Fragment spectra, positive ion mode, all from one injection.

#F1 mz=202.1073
70.029, 1014 C3H4NO+
70.066, 473 C4H8N+
72.045, 1708 C3H6NO+
73.029, 1632 C3H5O2+
84.045, 1067 C4H6NO+
85.065, 1427 C5H9O+
86.097, 1593 C5H12N+
87.100, 462
95.050, 1337 C6H7O+
98.024, 1997 C4H4NO2+
100.040, 1719 C4H6NO2+
113.060, 797 C6H9O2+
114.055, 1482 C5H8NO2+
116.034, 4106 C4H6NO3+
123.079, 2198
124.076, 3909 C7H10NO+
131.071, 456 C6H11O3+
142.033, 715
142.050, 2798 C6H8NO3+
142.086, 4104 C7H12NO2+
156.102, 585 C8H14NO2+
160.097, 1604 C7H14NO3+
166.086, 715 C9H12NO2+
170.002, 497
184.043, 652
184.061, 1775
184.097, 4702 C9H14NO3+
202.107, 10000 C9H16NO4+ precursor
Call: The ion is C9H16NO4+. Likely class: Organooxygen compounds. Confidence 1.00. It comes off at 381 s.

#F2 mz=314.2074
70.066, 631 C4H8N+
71.050, 175
72.081, 1440 C4H10N+
83.061, 384 C4H7N2+
84.045, 191
84.081, 193
85.077, 174
86.097, 2822 C5H12N+
93.045, 178
95.061, 946 C5H7N2+
97.029, 642 C5H5O2+
110.072, 5420 C5H8N3+
112.087, 370 C5H10N3+
125.071, 316 C6H9N2O+
130.050, 767 C5H8NO3+
136.062, 1221
141.128, 203
143.118, 298 C7H15N2O+
156.077, 1113 C6H10N3O2+
201.123, 478 C9H17N2O3+
215.139, 1754 C10H19N2O3+
229.118, 432
237.123, 557 C12H17N2O3+
253.192, 168
268.202, 2224 C14H26N3O2+
270.218, 235 C14H28N3O2+
296.160, 456
314.207, 10000 C15H28N3O4+ precursor
Call: The ion is C15H28N3O4+. Confidence 0.99. It comes off at 386 s.

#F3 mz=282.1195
70.066, 1193 C4H8N+
84.044, 114
116.071, 120
127.087, 606 C6H11N2O+
130.066, 304
139.050, 106
141.102, 139
150.077, 10000 C6H8N5+
151.082, 3325
152.057, 5796 C5H6N5O+
152.077, 531
152.084, 1124
155.082, 423 C7H11N2O2+
164.071, 151
168.065, 151
169.097, 109
181.097, 136
186.008, 235
187.011, 301
204.019, 182
205.022, 202
206.081, 185
228.039, 142
242.982, 453
249.004, 114
253.973, 471
266.103, 127
271.984, 151
Call: The ion is C11H16N5O4+. Likely class: Purine nucleosides. Confidence 1.00. It comes off at 373 s.

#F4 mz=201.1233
70.066, 2642 C4H8N+
74.061, 2852 C3H8NO+
82.066, 2927 C5H8N+
83.061, 347
86.061, 432 C4H8NO+
86.097, 882 C5H12N+
88.040, 4778 C3H6NO2+
98.060, 606 C5H8NO+
99.092, 233
100.076, 278
105.070, 110
111.092, 247
112.076, 740 C6H10NO+
114.055, 2301 C5H8NO2+
116.071, 10000 C5H10NO2+
121.065, 446 C8H9O+
124.075, 265
126.055, 250
132.102, 320
141.102, 205
144.065, 487 C6H10NO3+
147.117, 118
157.097, 385
185.092, 188
Call: The ion is C9H17N2O3+. Confidence 0.99. It comes off at 367 s.

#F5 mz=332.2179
70.066, 433 C4H8N+
72.081, 6924 C4H10N+
73.085, 1779
84.045, 392
86.097, 10000 C5H12N+
87.100, 4651
88.076, 833 C4H10NO+
89.108, 1752 C4H13N2+
99.045, 356
105.070, 1864 C8H9+
118.086, 1052 C5H12NO2+
130.050, 445 C5H8NO3+
130.065, 920 C9H8N+
132.081, 396
148.037, 1311
159.092, 1307 C10H11N2+
166.048, 1848
170.060, 690 C11H8NO+
185.165, 2559 C10H21N2O+
186.168, 4705
188.128, 558 C9H18NO3+
200.184, 362
202.127, 427
213.160, 1346 C11H21N2O2+
214.163, 2300
252.993, 374
261.087, 504
315.210, 721
Call: Likely formula C15H29N3O5 ([M+H]+, ion C15H30N3O5+). Confidence 0.97. It comes off at 371 s.

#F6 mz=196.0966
70.066, 423 C4H8N+
82.066, 171
84.081, 256
86.061, 531 C4H8NO+
96.045, 211
98.060, 404 C5H8NO+
108.081, 201
110.060, 599 C6H8NO+
123.081, 10000 C8H11O+
124.075, 281
126.037, 228
126.055, 427 C6H8NO2+
134.097, 256
136.076, 186
137.071, 259
138.055, 1064 C7H8NO2+
150.092, 382
152.070, 548 C8H10NO2+
152.107, 453 C9H14NO+
152.127, 309
156.065, 629 C7H10NO3+
162.091, 996
168.066, 579 C8H10NO3+
170.081, 210
174.985, 262
180.067, 512
180.102, 4829
181.122, 1913
Call: The ion is C10H14NO3+. Confidence 1.00. It comes off at 380 s.

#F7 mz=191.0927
86.060, 108
119.061, 414 C7H7N2+
120.081, 1239 C8H10N+
126.895, 681
146.071, 667 C8H8N3+
149.070, 170
173.108, 154
174.066, 10000 C9H8N3O+
191.093, 845 C9H11N4O+ precursor
Call: Likely formula C9H10N4O ([M+H]+, ion C9H11N4O+). Confidence 0.92. It comes off at 367 s.

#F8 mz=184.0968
70.066, 815 C4H8N+
80.050, 760 C5H6N+
81.034, 314
81.071, 346
82.066, 428 C5H8N+
84.045, 4663 C4H6NO+
85.029, 479 C4H5O2+
94.029, 1431 C5H4NO+
96.045, 1019 C5H6NO+
97.029, 331
98.061, 1935 C5H8NO+
108.045, 294
114.055, 1332 C5H8NO2+
122.060, 1072 C7H8NO+
124.040, 1284 C6H6NO2+
126.055, 10000 C6H8NO2+
126.091, 450 C7H12NO+
138.055, 1454 C7H8NO2+
140.071, 1720 C7H10NO2+
140.143, 295
142.018, 307
142.123, 362
144.066, 3425 C6H10NO3+
144.102, 300
150.055, 356
160.028, 604
168.066, 5098 C8H10NO3+
168.102, 276
Call: The ion is C9H14NO3+. Confidence 0.99. It comes off at 384 s.

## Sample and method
Instrument: Q Exactive
Study design: Streptomyces sp. 11-1-2, a potato scab pathogen, was cultured on two nutrient-rich agar media to profile its specialized metabolites, including the phytotoxins nigericin and geldanamycin. Extracts from strain cultures were compared with medium-only controls.
Sample: run type: medium control; medium: modified maltose-yeast extract-malt extract agar
Data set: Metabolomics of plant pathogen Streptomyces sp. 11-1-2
